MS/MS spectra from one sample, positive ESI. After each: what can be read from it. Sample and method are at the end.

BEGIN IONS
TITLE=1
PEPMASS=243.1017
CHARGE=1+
89.886 2
128.062 3
129.071 3 C10H9+
131.050 12 C9H7O+
145.067 2
155.122 2
159.044 6 C10H7O2+
160.049 2
165.069 2 C13H9+
173.059 12 C11H9O2+
175.040 5 C10H7O3+
183.080 3 C13H11O+
187.040 13 C11H7O3+
188.043 3
189.055 43 C11H9O3+
190.055 8
199.040 6 C12H7O3+
201.054 16 C12H9O3+
202.060 2
203.067 4
212.089 3
213.054 7 C13H9O3+
214.070 3
215.059 2
215.107 4 C14H15O2+
228.080 2
229.085 8 C14H13O3+
243.102 100 C15H15O3+ (precursor)
END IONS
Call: Composition C15H15O3+; not identified further. Likely class: Coumarins and derivatives. Observed at 5.4 min.

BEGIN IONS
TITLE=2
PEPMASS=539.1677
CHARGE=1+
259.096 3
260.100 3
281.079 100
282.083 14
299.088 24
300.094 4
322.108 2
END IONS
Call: Composition C30H28NaO8+; not identified further. Observed at 5.8 min.

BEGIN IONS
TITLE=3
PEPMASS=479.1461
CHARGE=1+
251.068 100
252.072 13
253.084 3
269.077 27 C14H14NaO4+
270.080 3
292.098 2
END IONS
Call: Composition C28H24NaO6+; not identified further. Likely class: Coumarins and derivatives. Observed at 5.4 min.

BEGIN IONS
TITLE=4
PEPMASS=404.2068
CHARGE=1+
83.048 5 C5H7O+
84.961 7
93.069 10 C7H9+
95.050 11 C6H7O+
104.939 5
105.070 83 C8H9+
106.072 7
111.044 13 C6H7O2+
121.065 80 C8H9O+
129.056 11
147.067 23
147.996 6
167.088 6
185.061 6
229.067 6
231.114 5
250.949 5
267.124 24 C14H19O5+
278.113 5
283.057 5
351.082 5
371.371 5
372.104 7
373.119 6
380.111 9
382.117 5
387.178 100 C22H27O6+
388.181 10
END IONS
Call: Composition C22H30NO6+; not identified further. Observed at 5.4 min.

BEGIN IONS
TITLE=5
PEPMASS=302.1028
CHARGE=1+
84.879 1
170.055 2
189.066 2
198.058 2
201.044 3
226.059 2
242.083 2
243.055 3
243.144 2
244.059 13 C13H10NO4+
245.067 2
256.882 2
257.069 8
258.077 4 C14H12NO4+
259.085 3
269.073 3
272.056 9 C14H10NO5+
272.915 1
273.051 2
286.071 6 C15H12NO5+
287.024 3
287.079 63
288.082 8
289.065 1
302.102 100 C16H16NO5+ (precursor)
END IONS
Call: Likely formula C16H15NO5 ([M+H]+, ion C16H16NO5+). Observed at 4.9 min.
Chance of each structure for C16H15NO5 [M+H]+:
- Citpressine I, COc1cc(O)c2c(=O)c3ccc(O)c(OC)c3n(C)c2c1: 0.32
- grandisine I, COc1cc(O)c2c(=O)c3ccc(OC)c(O)c3n(C)c2c1: 0.09
- other: 0.59

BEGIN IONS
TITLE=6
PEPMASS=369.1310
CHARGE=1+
84.960 2
112.048 1
129.054 2 C6H9O3+
134.032 1
149.060 1 C9H9O2+
165.006 2
174.973 2
187.035 2 C9H8NaO3+
197.003 1
203.067 5 C10H12NaO3+
210.022 1
221.102 1 C9H17O6+
229.080 1
232.931 1
249.143 1
267.066 12 C16H11O4+
268.068 2
285.074 12
295.031 2
321.940 2
325.895 1
327.061 1
334.373 1
340.127 1
348.122 1
356.119 3
367.210 2
369.131 100 C19H22NaO6+ (precursor)
END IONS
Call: Composition C19H22NaO6+; not identified further. Likely class: Coumarins and derivatives. Observed at 5.9 min.

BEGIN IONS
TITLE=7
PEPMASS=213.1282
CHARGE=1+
115.055 3 C9H7+
121.063 3 C8H9O+
128.061 4
142.072 2
143.998 3
145.064 6 C10H9O+
155.086 4 C12H11+
158.073 3
159.079 3 C11H11O+
162.007 3
165.072 6
166.081 3
167.090 5
169.066 3 C12H9O+
170.109 5
171.080 15 C12H11O+
172.087 10
181.104 3
182.105 3
183.080 17 C13H11O+
183.131 2
184.087 3
185.097 6 C13H13O+
195.125 5
197.099 5
198.103 13
199.106 3
213.127 100 C15H17O+ (precursor)
END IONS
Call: Composition C15H17O+; not identified further. Observed at 6.0 min.

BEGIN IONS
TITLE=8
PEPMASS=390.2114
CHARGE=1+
101.059 7 C5H9O2+
105.033 2
111.045 18 C6H7O2+
123.088 3
129.056 9
130.059 4
151.076 2
169.088 12
184.979 2
187.097 24 C9H15O4+
188.068 4
196.143 3
227.114 2
240.809 2
243.110 2
245.137 8 C12H21O5+
246.135 2
254.925 4
261.179 4
273.018 4
278.216 2
279.859 2
289.019 2
303.882 3
333.146 3
373.185 100 C18H29O8+
374.188 11
375.206 4
END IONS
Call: Likely formula C18H28O8 ([M+NH4]+, ion C18H32NO8+). Observed at 5.3 min.
Chance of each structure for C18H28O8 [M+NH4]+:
- O=C1CCCCC(=O)OCCCOC(=O)CCCCC(=O)OCCCO1 (in silico): 0.09
- CC1COC(=O)CCCCC(=O)OC(C)COC(=O)CCCCC(=O)O1 (in silico): 0.05
- CC1COC(=O)CCCCC(=O)OCC(C)OC(=O)CCCCC(=O)O1 (in silico): 0.03
- other: 0.83

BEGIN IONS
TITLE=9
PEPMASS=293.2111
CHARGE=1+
93.071 7 C7H9+
97.061 7
97.100 7 C7H13+
105.070 19 C8H9+
109.063 8 C7H9O+
123.085 8
123.116 8 C9H15+
125.091 7
131.084 8
145.101 8 C11H13+
147.121 7
151.115 25
157.104 7
177.120 7
183.121 8
185.129 7
201.131 10
217.056 13
229.191 8
230.193 8
233.069 9
251.065 12
257.191 16 C18H25O+
275.088 10
275.199 100 C18H27O2+
276.203 19
276.294 10
293.212 40 C18H29O3+ (precursor)
END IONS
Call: Composition C18H29O3+; not identified further. Observed at 6.5 min.

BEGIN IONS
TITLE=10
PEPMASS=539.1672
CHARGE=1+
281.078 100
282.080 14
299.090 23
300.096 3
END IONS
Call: Composition C30H28NaO8+; not identified further. Observed at 6.2 min.

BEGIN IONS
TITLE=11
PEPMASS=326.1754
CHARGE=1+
105.034 100 C7H5O+
121.066 18 C8H9O+
145.062 3
159.084 3
161.103 3
171.079 3
172.084 5
187.111 37 C13H15O+
188.117 7
205.123 28 C13H17O2+
291.136 3
308.125 3
308.166 56 C20H22NO2+
309.103 3
309.170 10
326.178 26 C20H24NO3+ (precursor)
END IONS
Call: Composition C20H24NO3+; not identified further. Observed at 5.4 min.

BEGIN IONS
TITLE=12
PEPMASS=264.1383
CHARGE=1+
103.053 4 C8H7+
131.049 100 C9H7O+
132.054 9
134.097 12 C9H12N+
264.139 69 C18H18NO+ (precursor)
END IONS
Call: Likely formula C18H17NO ([M+H]+, ion C18H18NO+). Observed at 6.3 min.
Chance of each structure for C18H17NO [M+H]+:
- N-methyl-3-phenyl-N-[(Z)-2-phenylethenyl]prop-2-enamide, CN(C=Cc1ccccc1)C(=O)C=Cc1ccccc1: 0.49
- other: 0.51

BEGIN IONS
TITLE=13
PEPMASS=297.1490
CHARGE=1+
93.069 2
109.100 3
121.102 5 C9H13+
123.117 15 C9H15+
141.000 2
147.045 15 C9H7O2+
148.057 3
152.967 2
158.928 2
175.040 100 C10H7O3+
176.041 13
177.056 2
178.042 3
187.077 2
189.061 5
203.070 6 C12H11O3+
216.070 2
241.092 7
251.920 2
252.088 3
255.056 3
291.098 2
297.149 61 C19H21O3+ (precursor)
END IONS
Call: Composition C19H21O3+; not identified further. Observed at 4.8 min.

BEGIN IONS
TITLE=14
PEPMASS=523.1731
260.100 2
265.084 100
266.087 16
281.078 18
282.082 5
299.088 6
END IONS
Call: Unassigned. Observed at 6.1 min.

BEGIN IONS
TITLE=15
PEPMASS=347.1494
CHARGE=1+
85.065 11 C5H9O+
128.061 2
175.039 21 C10H7O3+
187.039 3
189.019 3
199.075 5 C13H11O2+
203.034 5 C11H7O4+
203.072 3
217.083 2
227.070 46 C14H11O3+
228.076 4
245.081 100 C14H13O4+
246.086 12
329.140 56 C19H21O5+
330.143 11
347.149 6 C19H23O6+ (precursor)
END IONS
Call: Composition C19H23O6+; not identified further. Likely class: Coumarins and derivatives. Observed at 5.9 min.

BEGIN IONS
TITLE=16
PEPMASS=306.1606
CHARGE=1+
116.052 4
118.066 3
130.065 8 C9H8N+
134.061 100 C8H8NO+
135.065 11
160.107 3
161.107 4
163.038 3
171.094 4
173.020 3
175.091 3
179.083 3
187.148 3
189.102 7 C11H13N2O+
190.110 5
199.077 7
221.007 4
222.905 3
235.131 3
236.915 3
244.070 4
247.127 9
260.096 3
275.120 30 C18H15N2O+
283.028 3
291.084 3
294.107 3
306.161 92 C19H20N3O+ (precursor)
END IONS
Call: Likely formula C19H19N3O ([M+H]+, ion C19H20N3O+). Observed at 4.8 min.

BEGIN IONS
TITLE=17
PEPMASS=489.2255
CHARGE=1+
131.049 6 C9H7O+
159.042 5
188.072 25
189.029 4
189.055 84 C11H9O3+
190.058 5
203.070 6 C12H11O3+
229.054 3
229.090 13
244.061 2
244.132 49
245.083 6
245.118 100 C15H17O3+
246.121 13
247.130 3
278.936 2
473.162 2
END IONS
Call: Composition C30H33O6+; not identified further. Observed at 6.3 min.

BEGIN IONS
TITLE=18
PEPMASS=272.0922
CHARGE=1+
168.043 1
186.057 2
200.067 2
201.079 3
202.079 1
214.050 5 C12H8NO3+
215.058 1
227.064 1
228.066 2 C13H10NO3+
229.074 6
230.082 1
240.067 1
244.097 2 C14H14NO3+
256.057 1
256.954 1
257.069 23
258.070 3
259.072 1
272.092 100 C15H14NO4+ (precursor)
END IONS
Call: Composition C15H14NO4+; not identified further. Observed at 5.0 min.

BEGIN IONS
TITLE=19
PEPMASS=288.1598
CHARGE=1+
115.052 5
131.036 3
131.051 3
147.089 5
155.084 4
159.043 5 C10H7O2+
171.077 4
173.060 6 C11H9O2+
175.039 9 C10H7O3+
176.046 5
184.028 4
186.030 4
187.040 4 C11H7O3+
189.054 21 C11H9O3+
199.042 4
201.057 6
203.057 3
203.069 4
227.068 5
243.100 100 C15H15O3+
244.103 6
244.130 4
268.297 4
273.056 3
273.103 4
273.782 6
279.076 15
286.284 3
END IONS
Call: Composition C17H22NO3+; not identified further. Likely class: Coumarins and derivatives. Observed at 6.1 min.

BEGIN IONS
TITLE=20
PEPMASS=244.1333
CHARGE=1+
134.061 8 C8H8NO+
160.077 3
173.061 2
188.071 100 C11H10NO2+
189.077 10
244.134 95 C15H18NO2+ (precursor)
END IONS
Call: Likely formula C15H17NO2 ([M+H]+, ion C15H18NO2+). Likely class: Quinolines and derivatives. Observed at 4.9 min.
Chance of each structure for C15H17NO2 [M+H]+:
- Cn1c(=O)c2c(c3ccccc31)OC(C)(C)CC2: 0.20
- other: 0.80

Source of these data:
Species: Citrus sinensis
Acquired on: maXis 4G
Preparation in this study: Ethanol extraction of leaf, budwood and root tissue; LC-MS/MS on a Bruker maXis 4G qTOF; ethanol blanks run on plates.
Sample: disease rating: 1; extract: ethanol; strain: Ruby Red scion; material: Roots; genotype: rootstock 897 (Cleo x Flying Dragon Trifoliate); health: Survivor; setting: orchard grove
Title: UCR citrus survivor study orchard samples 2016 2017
